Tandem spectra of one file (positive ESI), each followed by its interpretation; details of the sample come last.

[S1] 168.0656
Major [> 30 %]:
96.0444 [C5H6NO+], 138.0550 [C7H8NO2+], 168.0655 [C8H10NO3+ (precursor)]
Moderate [10–30 %]:
98.0601 [C5H8NO+], 122.0601, 124.0394, 126.0549 [C6H8NO2+], 150.0551 [C8H8NO2+]
Minor [≤ 10 %]:
69.0338 [C4H5O+], 70.0655 [C4H8N+], 80.0497 [C5H6N+], 81.0337 [C5H5O+], 81.0449, 82.0653, 84.0445 [C4H6NO+], 84.0809, 94.0652, 95.0605, 97.0285 [C5H5O2+], 108.0444 [C6H6NO+], 109.0282 [C6H5O2+], 109.0760, 110.0603, 121.0283, 122.0709, 123.0446, 123.0546, 123.0918, 124.0759, 125.0490, 125.0708, 139.0585, 140.0706, 141.0407, 151.0861, 154.0249
Assignment: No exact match. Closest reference: N-acetylglucosamine, CC(=O)NC1C(O)OC(CO)C(O)C1O ([M+H-2H2O]+ 186.0761), shifted by -18.0106 (-H2O). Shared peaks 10, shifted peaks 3. That gives C8H10NO3+. The formula is firmer than the structure. Observed at 21 s.

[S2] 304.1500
Major [> 30 %]:
70.0654 [C4H8N+], 72.0810 [C4H10N+], 84.0809 [C5H10N+], 86.0966 [C5H12N+], 110.0714 [C5H8N3+], 129.1024 [C6H13N2O+], 130.0862 [C6H12NO2+]
Moderate [10–30 %]:
81.0335 [C5H5O+], 84.0444 [C4H6NO+], 101.0597 [C5H9O2+], 116.0705 [C5H10NO2+], 118.0861 [C5H12NO2+], 121.0650 [C8H9O+], 128.0706 [C6H10NO2+], 143.1180 [C7H15N2O+], 175.1066, 175.1209
Minor [≤ 10 %]:
83.0493 [C5H7O+], 112.0756, 113.0056, 114.0551 [C5H8NO2+], 120.0804 [C8H10N+], 130.0502 [C5H8NO3+], 142.0861 [C7H12NO2+], 144.1020 [C7H14NO2+], 149.0600 [C9H9O2+], 156.0654 [C7H10NO3+], 156.0768 [C6H10N3O2+], 157.0971 [C7H13N2O2+], 160.0975 [C7H14NO3+], 171.1129 [C8H15N2O2+], 174.1130 [C8H16NO3+], 175.0867 [C10H11N2O+], 258.1259, 286.1655, 287.1393
Assignment: Likely formula C12H21N3O6 ([M+H]+, ion C12H22N3O6+). Observed at 27 s.

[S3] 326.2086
Major [> 30 %]:
70.0655 [C4H8N+], 84.0809 [C5H10N+], 110.0714 [C5H8N3+], 116.0707 [C5H10NO2+], 156.0770 [C6H10N3O2+], 213.1236 [C10H17N2O3+], 280.1643 [C14H22N3O3+], 326.2074 [C16H28N3O4+ (precursor)]
Moderate [10–30 %]:
72.0811 [C4H10N+], 86.0965 [C5H12N+], 95.0605 [C5H7N2+], 98.0601 [C5H8NO+], 112.0758, 122.0712 [C6H8N3+], 130.0861 [C6H12NO2+], 136.0755 [C8H10NO+], 211.1437 [C11H19N2O2+], 282.2183 [C15H28N3O2+]
Minor [≤ 10 %]:
52.9706, 55.0546 [C4H7+], 91.0544 [C7H7+], 108.0447 [C6H6NO+], 112.0874 [C5H10N3+], 120.0806 [C8H10N+], 126.0548 [C6H8NO2+], 128.1073 [C7H14NO+], 146.0274, 181.0969 [C9H13N2O2+], 192.1023 [C11H14NO2+], 223.1452 [C12H19N2O2+], 290.1027, 308.1122, 309.1808 [C16H25N2O4+]
Assignment: Likely formula C16H27N3O4 ([M+H]+, ion C16H28N3O4+). Observed at 36 s.
Candidates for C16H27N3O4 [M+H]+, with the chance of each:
- Ile-Pro-Pro, CCC(C)C(N)C(=O)N1CCCC1C(=O)N1CCCC1C(=O)O 0.15
- Leu-Pro-Pro, CC(C)CC(N)C(=O)N1CCCC1C(=O)N1CCCC1C(=O)O 0.13
- none of these 0.72

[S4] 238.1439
Major [> 30 %]:
238.1433 [C13H20NO3+ (precursor)]
Moderate [10–30 %]:
58.0656 [C3H8N+], 72.0811 [C4H10N+], 84.0808 [C5H10N+], 101.1074, 124.0389 [C6H6NO2+], 138.0551 [C7H8NO2+], 176.0709 [C10H10NO2+], 192.0769, 220.1334 [C13H18NO2+]
Minor [≤ 10 %]:
55.0548 [C4H7+], 70.0656 [C4H8N+], 82.9079, 101.0598 [C5H9O2+], 102.0911 [C5H12NO+], 107.0489 [C7H7O+], 110.0717, 123.0551, 130.0851, 132.0802 [C9H10N+], 148.1113 [C10H14N+], 149.0602 [C9H9O2+], 150.0548 [C8H8NO2+], 175.1231, 176.1082, 178.0862 [C10H12NO2+], 192.1023 [C11H14NO2+], 220.0981, 221.1366
Assignment: Composition C13H20NO3+; not identified further. Observed at 41 s.

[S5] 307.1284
Major [> 30 %]:
84.0809 [C5H10N+], 307.1298 [C15H19N2O5+ (precursor)]
Minor [≤ 10 %]:
70.0656 [C4H8N+], 72.0812 [C4H10N+], 75.9995, 86.0968 [C5H12N+], 91.0542 [C7H7+], 102.0547 [C4H8NO2+], 102.0917 [C5H12NO+], 110.0713, 116.0292, 130.0863 [C6H12NO2+], 134.0611, 148.0602 [C5H10NO4+], 148.0975 [C6H14NO3+], 152.0709 [C8H10NO2+], 245.1281 [C14H17N2O2+], 289.0814, 289.1156
Assignment: Ion formula probably C15H19N2O5+. Observed at 42 s.

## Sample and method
Species: Mus musculus
Mass spectrometer: Q Exactive
Run details: latitude and longitude as deposited: 42.06 N, 87.67 W; time: necropsy; treatment: MV; material: stool; strain: C57BL/6N; sleep: sleep deprivation; method: C18 reverse phase, positive mode, Q Exactive; extract: methanol-water (1:1)
Study: ONR Primary - Stool
Keywords: sleep, GNPS, ONR, Stool, Metabolomics
MassIVE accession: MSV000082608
